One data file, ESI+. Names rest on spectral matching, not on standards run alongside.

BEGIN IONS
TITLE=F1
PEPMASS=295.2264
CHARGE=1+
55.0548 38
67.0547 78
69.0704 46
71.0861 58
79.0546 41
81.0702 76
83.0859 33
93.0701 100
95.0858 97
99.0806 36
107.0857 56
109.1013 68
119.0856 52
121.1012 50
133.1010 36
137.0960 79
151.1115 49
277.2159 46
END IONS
Lipid FA 18:3;O (C18H30O3, [M+H]+), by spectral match. The places of the oxygens and of any double bond are not determined. RT = 4.2 min.
Assigned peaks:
- 55.0548: C4H7+
- 67.0547: C5H7+
- 69.0704: C5H9+
- 71.0861: C5H11+
- 79.0546: C6H7+
- 81.0702: C6H9+
- 83.0859: C6H11+
- 93.0701: C7H9+
- 95.0858: C7H11+
- 99.0806: C6H11O+
- 107.0857: C8H11+
- 109.1013: C8H13+
- 119.0856: C9H11+
- 137.0960: C9H13O+
- 151.1115: C10H15O+
- 277.2159: C18H29O2+ (loss of H2O)

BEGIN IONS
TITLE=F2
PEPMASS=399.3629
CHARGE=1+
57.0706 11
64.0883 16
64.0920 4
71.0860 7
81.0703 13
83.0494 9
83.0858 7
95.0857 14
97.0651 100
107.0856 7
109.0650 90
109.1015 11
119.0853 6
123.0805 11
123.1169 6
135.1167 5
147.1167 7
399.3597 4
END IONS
Tentative: Brassicasterol (C28H46O, [M+H]+), CC(C)C(C)C=CC(C)C1CCC2C3CC=C4CC(O)CCC4(C)C3CCC12C, or a close isomer. (Lipids and lipid-like molecules / Steroids and steroid derivatives). RT = 9.7 min.
Assigned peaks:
- 71.0860: C5H11+
- 81.0703: C6H9+
- 83.0494: C5H7O+
- 95.0857: C7H11+
- 97.0651: C6H9O+
- 107.0856: C8H11+
- 109.0650: C7H9O+
- 123.0805: C8H11O+
- 399.3597: C28H47O+ (precursor)

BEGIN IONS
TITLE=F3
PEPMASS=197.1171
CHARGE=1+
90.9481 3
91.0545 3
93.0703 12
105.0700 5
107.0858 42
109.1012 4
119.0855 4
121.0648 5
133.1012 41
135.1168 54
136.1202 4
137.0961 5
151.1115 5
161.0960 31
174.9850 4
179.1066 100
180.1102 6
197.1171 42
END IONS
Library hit: Loliolide; C11H16O3; [M+H]+; C12(C)CC(O)CC(C)(C)C1=CC(=O)O2. Stereochemistry is not determined. RT = 2.3 min.
Assigned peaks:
- 91.0545: C7H7+
- 93.0703: C7H9+
- 105.0700: C8H9+ (loss of C3H8O3)
- 107.0858: C8H11+ (loss of C3H6O3)
- 109.1012: C8H13+ (loss of C3H4O3)
- 119.0855: C9H11+ (loss of C2H6O3)
- 121.0648: C8H9O+ (loss of C3H8O2)
- 137.0961: C9H13O+ (loss of C2H4O2)
- 151.1115: C10H15O+ (loss of CH2O2)
- 161.0960: C11H13O+ (loss of 2 H2O)
- 179.1066: C11H15O2+ (loss of H2O)
- 197.1171: C11H17O3+ (precursor)

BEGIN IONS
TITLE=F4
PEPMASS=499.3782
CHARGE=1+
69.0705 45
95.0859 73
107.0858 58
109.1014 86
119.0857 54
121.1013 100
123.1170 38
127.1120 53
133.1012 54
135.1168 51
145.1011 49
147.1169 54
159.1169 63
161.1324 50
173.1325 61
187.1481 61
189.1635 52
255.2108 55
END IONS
[M+H]+ of C32H50O4. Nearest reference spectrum 2a-Acetoxy-3,22-stictandione, C12CCC3(C)C(CCC4C5(C)CCC(C)(C)C(=O)C5CCC43C)C1(C)CC(OC(C)=O)C(=O)C2(C)C; the fit is partial, so an isomer is as likely. RT = 4.6 min.
Assigned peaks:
- 69.0705: C5H9+
- 95.0859: C7H11+
- 107.0858: C8H11+
- 109.1014: C8H13+
- 119.0857: C9H11+

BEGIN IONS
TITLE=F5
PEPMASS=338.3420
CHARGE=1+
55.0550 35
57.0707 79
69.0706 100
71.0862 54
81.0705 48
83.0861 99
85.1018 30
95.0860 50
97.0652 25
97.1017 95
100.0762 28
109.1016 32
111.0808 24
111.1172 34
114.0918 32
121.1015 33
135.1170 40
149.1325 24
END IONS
FA 22:1 amide, C22H43NO, [M+H]+ (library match). RT = 8.4 min.
Assigned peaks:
- 55.0550: C4H7+
- 57.0707: C4H9+
- 69.0706: C5H9+
- 71.0862: C5H11+
- 81.0705: C6H9+
- 83.0861: C6H11+
- 85.1018: C6H13+
- 95.0860: C7H11+
- 97.0652: C6H9O+
- 97.1017: C7H13+
- 100.0762: C5H10NO+
- 109.1016: C8H13+
- 111.0808: C7H11O+
- 111.1172: C8H15+
- 114.0918: C6H12NO+

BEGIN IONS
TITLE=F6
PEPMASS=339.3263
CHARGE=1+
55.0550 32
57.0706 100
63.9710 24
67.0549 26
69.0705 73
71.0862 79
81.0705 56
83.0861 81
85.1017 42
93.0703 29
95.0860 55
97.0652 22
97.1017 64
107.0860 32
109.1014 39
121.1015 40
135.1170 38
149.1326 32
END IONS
C22H42O2, seen as [M+H]+: FA 22:1. Class: fatty acid. RT = 7.6 min.
Assigned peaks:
- 55.0550: C4H7+
- 57.0706: C4H9+
- 67.0549: C5H7+
- 69.0705: C5H9+
- 71.0862: C5H11+
- 81.0705: C6H9+
- 83.0861: C6H11+
- 85.1017: C6H13+
- 93.0703: C7H9+
- 95.0860: C7H11+
- 97.0652: C6H9O+
- 97.1017: C7H13+
- 107.0860: C8H11+
- 109.1014: C8H13+

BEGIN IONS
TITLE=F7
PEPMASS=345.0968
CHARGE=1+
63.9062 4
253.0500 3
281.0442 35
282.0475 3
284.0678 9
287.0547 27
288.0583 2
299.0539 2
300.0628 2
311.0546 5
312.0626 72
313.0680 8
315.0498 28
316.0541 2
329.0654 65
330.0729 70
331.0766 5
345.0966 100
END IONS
Putatively santin (C18H16O7, [M+H]+): COc1ccc(-c2oc3cc(O)c(OC)c(O)c3c(=O)c2OC)cc1. Belongs to Flavonoids. RT = 4.5 min.
Assigned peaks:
- 253.0500: C15H9O4+ (loss of C3H8O3)
- 281.0442: C16H9O5+ (loss of C2H8O2)
- 284.0678: C16H12O5+•
- 287.0547: C15H11O6+ (loss of C3H6O)
- 299.0539: C16H11O6+ (loss of C2H6O)
- 311.0546: C17H11O6+ (loss of CH6O)
- 312.0626: C17H12O6+•
- 315.0498: C16H11O7+ (loss of C2H6)
- 329.0654: C17H13O7+ (loss of CH4)
- 330.0729: C17H14O7+•
- 345.0966: C18H17O7+ (precursor)

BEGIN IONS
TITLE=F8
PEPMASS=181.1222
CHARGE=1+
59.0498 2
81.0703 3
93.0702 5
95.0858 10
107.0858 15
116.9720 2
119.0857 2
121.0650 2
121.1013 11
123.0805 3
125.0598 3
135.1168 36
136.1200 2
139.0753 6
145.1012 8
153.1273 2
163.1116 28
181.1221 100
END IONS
[M+H]+ of Dihydroactinidiolide (C11H16O2); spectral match. CC1(C)CCCC2(C)OC(=O)C=C12. (Benzofurans). RT = 3.7 min.
Assigned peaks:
- 59.0498: C3H7O+
- 81.0703: C6H9+
- 93.0702: C7H9+ (loss of C4H8O2)
- 95.0858: C7H11+ (loss of C4H6O2)
- 107.0858: C8H11+ (loss of C3H6O2)
- 119.0857: C9H11+ (loss of C2H6O2)
- 121.0650: C8H9O+ (loss of C3H8O)
- 123.0805: C8H11O+ (loss of C3H6O)
- 125.0598: C7H9O2+ (loss of C4H8)
- 139.0753: C8H11O2+ (loss of C3H6)
- 153.1273: C10H17O+ (loss of CO)
- 163.1116: C11H15O+ (loss of H2O)
- 181.1221: C11H17O2+ (precursor)

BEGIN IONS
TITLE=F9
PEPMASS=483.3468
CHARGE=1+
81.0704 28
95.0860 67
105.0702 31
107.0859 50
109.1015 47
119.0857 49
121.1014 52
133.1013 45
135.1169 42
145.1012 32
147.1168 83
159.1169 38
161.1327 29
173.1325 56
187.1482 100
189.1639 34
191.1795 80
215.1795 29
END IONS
[M+H]+ of C31H46O4; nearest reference COC(=O)C1(C)CCC2(C)CCC3(C)C(=CC(=O)C4C5(C)CCC(=O)C(C)(C)C5CCC43C)C2C1, or a close isomer. Could also be COC(=O)C1(C)CCC2(C)CCC3(C)C(=C2C1)CC(=O)C1C2(C)CCC(=O)C(C)(C)C2CCC13C. (Prenol lipids). RT = 6.9 min.
Assigned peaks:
- 81.0704: C6H9+
- 95.0860: C7H11+
- 105.0702: C8H9+
- 107.0859: C8H11+
- 109.1015: C8H13+
- 119.0857: C9H11+

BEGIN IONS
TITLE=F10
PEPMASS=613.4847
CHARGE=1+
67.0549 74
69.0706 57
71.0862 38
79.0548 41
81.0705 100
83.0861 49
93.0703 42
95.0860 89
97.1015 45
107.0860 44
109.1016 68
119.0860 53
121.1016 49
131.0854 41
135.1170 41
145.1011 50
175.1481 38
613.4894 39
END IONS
Lipid DG 36:6 (C39H64O5, [M+H]+), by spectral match. Sum composition; the individual chains are not resolved. RT = 7.9 min.
Assigned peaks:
- 67.0549: C5H7+
- 69.0706: C5H9+
- 71.0862: C5H11+
- 79.0548: C6H7+
- 81.0705: C6H9+
- 83.0861: C6H11+
- 93.0703: C7H9+
- 95.0860: C7H11+
- 97.1015: C7H13+
- 107.0860: C8H11+
- 109.1016: C8H13+
- 119.0860: C9H11+
- 131.0854: C10H11+
- 613.4894: C39H65O5+ (precursor)

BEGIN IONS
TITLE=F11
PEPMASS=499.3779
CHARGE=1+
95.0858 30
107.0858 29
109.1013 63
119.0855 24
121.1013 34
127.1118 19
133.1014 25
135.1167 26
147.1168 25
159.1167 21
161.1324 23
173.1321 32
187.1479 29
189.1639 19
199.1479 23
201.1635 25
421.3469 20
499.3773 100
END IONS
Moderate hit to 2a-Acetoxy-3,22-stictandione, CC(=O)OC1CC2(C)C(CCC3(C)C2CCC2C4(C)CCC(C)(C)C(=O)C4CCC23C)C(C)(C)C1=O; C32H50O4 as [M+H]+. The formula is firmer than the structure. RT = 6.3 min.
Assigned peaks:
- 95.0858: C7H11+
- 107.0858: C8H11+
- 109.1013: C8H13+
- 119.0855: C9H11+
- 199.1479: C15H19+
- 201.1635: C15H21+
- 421.3469: C30H45O+ (loss of C2H6O3)
- 499.3773: C32H51O4+ (precursor)

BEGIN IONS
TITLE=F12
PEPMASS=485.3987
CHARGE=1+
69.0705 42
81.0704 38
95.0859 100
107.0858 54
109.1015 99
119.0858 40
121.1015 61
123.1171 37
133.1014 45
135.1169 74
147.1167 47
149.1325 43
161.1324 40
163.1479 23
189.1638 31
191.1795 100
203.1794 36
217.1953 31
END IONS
Neutral formula C32H52O3 ([M+H]+); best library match 4,5,9,9,13,20,20-heptamethyl-24-oxahexacyclo[17.3.2.0<1,18>.0<4,17>.0<5,14>.0< 8,13>]tetracos-10-yl acetate, SMILES CC(=O)OC1CCC2(C)C(CCC3(C)C2CCC2C4C5OCC4(CCC5(C)C)CCC23C)C1(C)C. RT = 7.3 min.
Assigned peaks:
- 69.0705: C5H9+
- 81.0704: C6H9+
- 95.0859: C7H11+
- 107.0858: C8H11+
- 109.1015: C8H13+
- 119.0858: C9H11+
- 163.1479: C12H19+
- 191.1795: C14H23+
- 203.1794: C15H23+
- 217.1953: C16H25+

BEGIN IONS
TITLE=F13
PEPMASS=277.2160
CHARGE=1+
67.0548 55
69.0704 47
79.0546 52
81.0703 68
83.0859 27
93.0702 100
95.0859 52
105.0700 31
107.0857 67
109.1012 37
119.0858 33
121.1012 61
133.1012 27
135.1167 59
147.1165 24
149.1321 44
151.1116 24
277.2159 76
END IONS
[M+H]+ of FA 18:4, C18H28O2; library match, given at the level the spectrum supports. The chain is known only by its carbons and double bonds. (fatty acid). RT = 3.6 min.
Assigned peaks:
- 67.0548: C5H7+
- 69.0704: C5H9+
- 79.0546: C6H7+
- 81.0703: C6H9+
- 83.0859: C6H11+
- 93.0702: C7H9+
- 95.0859: C7H11+
- 105.0700: C8H9+
- 107.0857: C8H11+
- 109.1012: C8H13+
- 119.0858: C9H11+
- 151.1116: C10H15O+
- 277.2159: C18H29O2+ (precursor)

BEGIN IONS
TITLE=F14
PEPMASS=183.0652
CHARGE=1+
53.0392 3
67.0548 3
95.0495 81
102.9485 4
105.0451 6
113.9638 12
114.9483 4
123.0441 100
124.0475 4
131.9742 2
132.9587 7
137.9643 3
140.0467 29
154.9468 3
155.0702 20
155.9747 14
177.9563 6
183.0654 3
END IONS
[M+H]+ of Syringaldehyde (C9H10O4); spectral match. COc1cc(C=O)cc(OC)c1O. Compound class: Phenols. RT = 2.0 min.
Assigned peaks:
- 53.0392: C4H5+
- 67.0548: C5H7+
- 95.0495: C6H7O+ (loss of C3H4O3)
- 123.0441: C7H7O2+ (loss of C2H4O2)
- 140.0467: C7H8O3+•
- 155.0702: C8H11O3+ (loss of CO)
- 183.0654: C9H11O4+ (precursor)

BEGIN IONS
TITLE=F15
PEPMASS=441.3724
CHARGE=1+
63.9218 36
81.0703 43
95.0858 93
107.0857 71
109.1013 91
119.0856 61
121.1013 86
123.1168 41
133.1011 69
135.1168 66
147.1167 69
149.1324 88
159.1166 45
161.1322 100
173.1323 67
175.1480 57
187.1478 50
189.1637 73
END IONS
Tentative: 22-Hydoxy-2-hopen-1-one (C30H48O2, [M+H]+), CC(C)(O)C1CCC2(C)C1CCC1(C)C2CCC2C3(C)C(=O)C=CC(C)(C)C3CCC21C, or a close isomer. RT = 4.7 min.
Assigned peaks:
- 81.0703: C6H9+
- 95.0858: C7H11+
- 107.0857: C8H11+
- 109.1013: C8H13+
- 119.0856: C9H11+

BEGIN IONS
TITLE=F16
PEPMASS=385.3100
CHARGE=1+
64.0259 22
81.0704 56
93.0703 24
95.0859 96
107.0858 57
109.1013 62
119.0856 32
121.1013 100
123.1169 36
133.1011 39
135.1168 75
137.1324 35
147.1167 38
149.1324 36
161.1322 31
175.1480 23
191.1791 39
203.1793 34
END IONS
Putatively Obeticholic acid (C26H44O4, [M+H-2H2O]+): CCC1C(O)C2C3CCC(C(C)CCC(=O)O)C3(C)CCC2C2(C)CCC(O)CC12. Belongs to Lipids and lipid-like molecules > Steroids and steroid derivatives. RT = 6.0 min.
Assigned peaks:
- 81.0704: C6H9+
- 93.0703: C7H9+
- 95.0859: C7H11+
- 107.0858: C8H11+
- 109.1013: C8H13+
- 119.0856: C9H11+
- 137.1324: C10H17+
- 191.1791: C14H23+
- 203.1793: C15H23+

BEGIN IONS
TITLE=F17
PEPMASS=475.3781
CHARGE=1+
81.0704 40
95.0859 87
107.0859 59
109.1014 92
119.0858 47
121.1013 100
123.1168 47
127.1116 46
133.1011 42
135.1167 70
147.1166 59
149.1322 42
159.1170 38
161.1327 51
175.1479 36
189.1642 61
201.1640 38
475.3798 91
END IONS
No annotation. RT = 5.1 min

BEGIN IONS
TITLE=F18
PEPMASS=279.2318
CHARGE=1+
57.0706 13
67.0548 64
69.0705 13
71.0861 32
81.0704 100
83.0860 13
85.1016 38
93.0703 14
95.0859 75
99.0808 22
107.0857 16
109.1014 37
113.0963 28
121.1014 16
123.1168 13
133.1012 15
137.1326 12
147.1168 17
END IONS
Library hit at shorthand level: FA 18:2;O | C18H32O3 | [M+H-H2O]+. (fatty acid). RT = 4.9 min.
Assigned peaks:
- 57.0706: C4H9+
- 67.0548: C5H7+
- 69.0705: C5H9+
- 71.0861: C5H11+
- 81.0704: C6H9+
- 83.0860: C6H11+
- 85.1016: C6H13+
- 93.0703: C7H9+
- 95.0859: C7H11+
- 99.0808: C6H11O+
- 107.0857: C8H11+
- 109.1014: C8H13+
- 113.0963: C7H13O+
- 137.1326: C10H17+

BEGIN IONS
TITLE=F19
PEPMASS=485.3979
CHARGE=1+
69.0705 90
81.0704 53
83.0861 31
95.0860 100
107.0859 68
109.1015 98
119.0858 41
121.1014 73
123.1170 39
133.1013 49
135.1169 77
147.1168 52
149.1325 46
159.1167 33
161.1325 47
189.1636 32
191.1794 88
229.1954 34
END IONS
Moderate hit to 4,5,9,9,13,20,20-heptamethyl-24-oxahexacyclo[17.3.2.0<1,18>.0<4,17>.0<5,14>.0< 8,13>]tetracos-10-yl acetate, CC(=O)OC1CCC2(C)C(CCC3(C)C2CCC2C4C5OCC4(CCC5(C)C)CCC23C)C1(C)C; C32H52O3 as [M+H]+. The formula is firmer than the structure. (Prenol lipids). RT = 7.9 min.
Assigned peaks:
- 69.0705: C5H9+
- 81.0704: C6H9+
- 83.0861: C6H11+
- 95.0860: C7H11+
- 107.0859: C8H11+
- 109.1015: C8H13+
- 119.0858: C9H11+
- 191.1794: C14H23+

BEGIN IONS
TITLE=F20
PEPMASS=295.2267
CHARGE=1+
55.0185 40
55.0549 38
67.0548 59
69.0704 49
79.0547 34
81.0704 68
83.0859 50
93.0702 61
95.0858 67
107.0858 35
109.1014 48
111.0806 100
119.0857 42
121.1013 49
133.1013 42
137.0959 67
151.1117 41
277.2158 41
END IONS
Level 4: C18H30O3 | [M+H]+. RT = 4.6 min.
Assigned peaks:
- 55.0185: C3H3O+
- 55.0549: C4H7+
- 67.0548: C5H7+
- 69.0704: C5H9+
- 79.0547: C6H7+
- 81.0704: C6H9+
- 83.0859: C6H11+
- 93.0702: C7H9+
- 95.0858: C7H11+
- 107.0858: C8H11+
- 109.1014: C8H13+
- 111.0806: C7H11O+
- 119.0857: C9H11+
- 137.0959: C9H13O+
- 151.1117: C10H15O+
- 277.2158: C18H29O2+ (loss of H2O)

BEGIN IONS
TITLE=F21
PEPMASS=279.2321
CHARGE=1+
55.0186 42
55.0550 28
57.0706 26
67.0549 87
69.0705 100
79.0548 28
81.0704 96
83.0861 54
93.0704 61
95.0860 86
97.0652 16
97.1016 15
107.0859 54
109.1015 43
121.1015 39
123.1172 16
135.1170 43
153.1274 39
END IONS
FA 18:2;O, C18H32O3, [M+H-H2O]+ (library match). RT = 6.3 min.
Assigned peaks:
- 55.0550: C4H7+
- 57.0706: C4H9+
- 67.0549: C5H7+
- 69.0705: C5H9+
- 79.0548: C6H7+
- 81.0704: C6H9+
- 83.0861: C6H11+
- 93.0704: C7H9+
- 95.0860: C7H11+
- 97.0652: C6H9O+
- 97.1016: C7H13+
- 107.0859: C8H11+
- 109.1015: C8H13+

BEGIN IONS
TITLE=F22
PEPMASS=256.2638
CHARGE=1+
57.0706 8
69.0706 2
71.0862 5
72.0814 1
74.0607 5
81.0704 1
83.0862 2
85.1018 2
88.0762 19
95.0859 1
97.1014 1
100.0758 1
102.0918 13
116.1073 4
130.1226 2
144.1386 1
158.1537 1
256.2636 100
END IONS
[M+H]+, C16H33NO, CCCCCCCCCCCCCCCC(N)=O, Palmitamide [level 2] Branching and double-bond position are not determined by this spectrum. (Fatty Acyls). RT = 7.1 min.
Assigned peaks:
- 57.0706: C4H9+
- 69.0706: C5H9+
- 71.0862: C5H11+
- 74.0607: C3H8NO+
- 81.0704: C6H9+
- 83.0862: C6H11+
- 85.1018: C6H13+
- 88.0762: C4H10NO+
- 95.0859: C7H11+
- 97.1014: C7H13+
- 100.0758: C5H10NO+
- 102.0918: C5H12NO+
- 116.1073: C6H14NO+
- 130.1226: C7H16NO+
- 144.1386: C8H18NO+
- 158.1537: C9H20NO+ (loss of C7H14)
- 256.2636: C16H34NO+ (precursor)

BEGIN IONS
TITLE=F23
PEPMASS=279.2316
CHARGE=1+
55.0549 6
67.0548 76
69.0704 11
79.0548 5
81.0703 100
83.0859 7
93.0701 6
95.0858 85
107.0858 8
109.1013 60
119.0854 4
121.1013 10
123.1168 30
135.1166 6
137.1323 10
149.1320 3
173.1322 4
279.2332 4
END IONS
Lipid FA 18:2;O (C18H32O3, [M+H-H2O]+), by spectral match. (fatty acid). RT = 6.9 min.
Assigned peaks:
- 55.0549: C4H7+
- 67.0548: C5H7+
- 69.0704: C5H9+
- 79.0548: C6H7+
- 81.0703: C6H9+
- 83.0859: C6H11+
- 93.0701: C7H9+
- 95.0858: C7H11+
- 107.0858: C8H11+
- 109.1013: C8H13+
- 119.0854: C9H11+
- 137.1323: C10H17+
- 279.2332: C18H31O2+ (precursor)

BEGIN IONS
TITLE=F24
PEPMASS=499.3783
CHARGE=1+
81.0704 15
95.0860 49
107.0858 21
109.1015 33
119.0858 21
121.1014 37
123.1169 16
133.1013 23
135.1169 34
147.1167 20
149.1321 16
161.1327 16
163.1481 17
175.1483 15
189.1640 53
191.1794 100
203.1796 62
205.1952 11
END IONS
C32H50O4, [M+H]+: Ursolic acid 3-acetate or an isomer (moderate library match). C(C)(=O)OC1CCC2(C)C(CCC3(C)C2CC=C2C4C(C)C(C)CCC4(C(=O)O)CCC23C)C1(C)C Could also be Oleanolic acid 3-acetate (CC(=O)OC1CCC2(C)C(CCC3(C)C2CC=C2C4CC(C)(C)CCC4(C(=O)O)CCC23C)C1(C)C). RT = 7.8 min.
Assigned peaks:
- 81.0704: C6H9+
- 95.0860: C7H11+
- 107.0858: C8H11+
- 109.1015: C8H13+
- 119.0858: C9H11+
- 163.1481: C12H19+
- 191.1794: C14H23+
- 203.1796: C15H23+
- 205.1952: C15H25+

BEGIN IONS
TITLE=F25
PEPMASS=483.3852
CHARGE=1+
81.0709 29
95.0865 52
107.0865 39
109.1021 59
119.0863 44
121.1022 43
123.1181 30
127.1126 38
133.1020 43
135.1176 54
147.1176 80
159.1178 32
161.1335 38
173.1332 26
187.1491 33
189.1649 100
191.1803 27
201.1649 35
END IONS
[M+H]+ of C32H50O3; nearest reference C=C(C)C1CCC2(COC(C)=O)CCC3(C)C(CCC4C5(C)CCC(=O)C(C)(C)C5CCC43C)C12, or a close isomer. Compound class: Prenol lipids. RT = 8.0 min.
Assigned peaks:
- 81.0709: C6H9+
- 95.0865: C7H11+
- 107.0865: C8H11+
- 109.1021: C8H13+
- 119.0863: C9H11+
- 127.1126: C8H15O+
- 201.1649: C15H21+

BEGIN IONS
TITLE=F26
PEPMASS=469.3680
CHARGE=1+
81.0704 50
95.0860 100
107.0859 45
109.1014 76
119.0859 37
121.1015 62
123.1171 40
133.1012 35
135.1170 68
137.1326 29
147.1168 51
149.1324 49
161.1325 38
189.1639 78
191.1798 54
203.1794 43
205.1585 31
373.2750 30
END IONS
C31H48O3, [M+H]+: methyl betulonate or an isomer (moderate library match). C=C(C)C1CCC2(C(=O)OC)CCC3(C)C(CCC4C5(C)CCC(=O)C(C)(C)C5CCC43C)C12. RT = 7.3 min.
Assigned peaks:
- 81.0704: C6H9+
- 95.0860: C7H11+
- 107.0859: C8H11+
- 109.1014: C8H13+
- 119.0859: C9H11+
- 137.1326: C10H17+
- 191.1798: C14H23+
- 203.1794: C15H23+

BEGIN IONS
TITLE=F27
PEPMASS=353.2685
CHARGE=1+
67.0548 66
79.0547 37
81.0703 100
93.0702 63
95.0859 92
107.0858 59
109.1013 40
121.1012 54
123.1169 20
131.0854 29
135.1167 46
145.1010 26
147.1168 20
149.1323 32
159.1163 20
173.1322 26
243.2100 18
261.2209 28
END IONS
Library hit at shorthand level: MG 18:3 | C21H36O4 | [M+H]+. Compound class: monoacylglycerol. RT = 5.3 min.
Assigned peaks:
- 67.0548: C5H7+
- 79.0547: C6H7+
- 81.0703: C6H9+
- 93.0702: C7H9+
- 95.0859: C7H11+
- 107.0858: C8H11+
- 109.1013: C8H13+
- 131.0854: C10H11+
- 243.2100: C18H27+
- 261.2209: C18H29O+ (loss of C3H8O3)

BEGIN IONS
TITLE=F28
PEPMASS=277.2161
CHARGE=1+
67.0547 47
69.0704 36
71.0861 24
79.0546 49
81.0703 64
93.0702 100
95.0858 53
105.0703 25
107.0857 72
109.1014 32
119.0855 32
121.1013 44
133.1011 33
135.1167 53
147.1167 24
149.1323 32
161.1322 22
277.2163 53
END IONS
FA 18:4, C18H28O2, [M+H]+ (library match). Double-bond position and branching are not determined. Belongs to fatty acid. RT = 4.2 min.
Assigned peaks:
- 67.0547: C5H7+
- 69.0704: C5H9+
- 71.0861: C5H11+
- 79.0546: C6H7+
- 81.0703: C6H9+
- 93.0702: C7H9+
- 95.0858: C7H11+
- 105.0703: C8H9+
- 107.0857: C8H11+
- 109.1014: C8H13+
- 119.0855: C9H11+
- 277.2163: C18H29O2+ (precursor)

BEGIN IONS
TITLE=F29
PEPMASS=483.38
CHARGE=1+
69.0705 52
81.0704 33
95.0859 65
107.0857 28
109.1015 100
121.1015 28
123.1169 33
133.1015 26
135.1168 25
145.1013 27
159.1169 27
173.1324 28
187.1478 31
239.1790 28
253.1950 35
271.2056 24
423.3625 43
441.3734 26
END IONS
[M+H]+ of C32H50O3; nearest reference C=C(C)C1CCC2(COC(C)=O)CCC3(C)C(CCC4C5(C)CCC(=O)C(C)(C)C5CCC43C)C12, or a close isomer. RT = 7.7 min.
Assigned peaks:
- 69.0705: C5H9+
- 81.0704: C6H9+
- 95.0859: C7H11+
- 107.0857: C8H11+
- 109.1015: C8H13+
- 423.3625: C30H47O+ (loss of C2H4O2)

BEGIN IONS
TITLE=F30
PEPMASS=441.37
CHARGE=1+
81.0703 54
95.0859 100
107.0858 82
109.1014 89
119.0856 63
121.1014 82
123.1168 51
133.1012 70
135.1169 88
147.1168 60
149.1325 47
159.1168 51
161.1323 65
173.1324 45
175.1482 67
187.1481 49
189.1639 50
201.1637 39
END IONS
Tentative: 22-Hydoxy-2-hopen-1-one (C30H48O2, [M+H]+), CC(C)(O)C1CCC2(C)C1CCC1(C)C2CCC2C3(C)C(=O)C=CC(C)(C)C3CCC21C, or a close isomer. RT = 5.2 min.
Assigned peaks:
- 81.0703: C6H9+
- 95.0859: C7H11+
- 107.0858: C8H11+
- 109.1014: C8H13+
- 119.0856: C9H11+
- 201.1637: C15H21+

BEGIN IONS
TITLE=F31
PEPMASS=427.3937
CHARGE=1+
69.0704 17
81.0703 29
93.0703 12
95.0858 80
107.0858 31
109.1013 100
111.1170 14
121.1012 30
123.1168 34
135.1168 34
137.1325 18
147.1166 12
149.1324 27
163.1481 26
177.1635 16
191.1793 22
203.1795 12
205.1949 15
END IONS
Formula C30H50O, ion [M+H]+. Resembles lanosterol (CC12CCC(C(C)CCC=C(C)C)C1(C)CCC1=C2CCC2C1(C)CCC(O)C2(C)C) but not peak for peak; possibly an isomer. RT = 10.3 min.
Assigned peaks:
- 69.0704: C5H9+
- 81.0703: C6H9+
- 93.0703: C7H9+
- 95.0858: C7H11+
- 107.0858: C8H11+
- 109.1013: C8H13+
- 137.1325: C10H17+
- 191.1793: C14H23+
- 203.1795: C15H23+

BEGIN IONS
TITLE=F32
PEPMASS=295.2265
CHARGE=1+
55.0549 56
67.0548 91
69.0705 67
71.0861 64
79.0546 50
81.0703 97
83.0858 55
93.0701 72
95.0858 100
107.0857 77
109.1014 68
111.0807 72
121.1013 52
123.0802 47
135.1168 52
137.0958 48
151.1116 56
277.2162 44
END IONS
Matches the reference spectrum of FA 18:3;O: C18H30O3, ion [M+H]+. Only the carbons, unsaturation and extra oxygens of the chain are known. Compound class: fatty acid. RT = 3.6 min.
Assigned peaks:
- 55.0549: C4H7+
- 67.0548: C5H7+
- 69.0705: C5H9+
- 71.0861: C5H11+
- 79.0546: C6H7+
- 81.0703: C6H9+
- 83.0858: C6H11+
- 93.0701: C7H9+
- 95.0858: C7H11+
- 107.0857: C8H11+
- 109.1014: C8H13+
- 123.0802: C8H11O+
- 137.0958: C9H13O+
- 151.1116: C10H15O+
- 277.2162: C18H29O2+ (loss of H2O)

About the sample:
Organism: Euphorbiaceae
Mass spectrometer: Q-Exactive Plus
Preparation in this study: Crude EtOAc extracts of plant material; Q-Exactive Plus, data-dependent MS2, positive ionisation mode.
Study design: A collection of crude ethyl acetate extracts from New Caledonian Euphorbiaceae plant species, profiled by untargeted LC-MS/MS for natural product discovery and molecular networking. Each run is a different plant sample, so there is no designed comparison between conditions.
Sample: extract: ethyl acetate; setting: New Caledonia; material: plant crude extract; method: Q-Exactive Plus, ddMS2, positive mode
Dataset: New Caledonian Euphorbiaceae part1
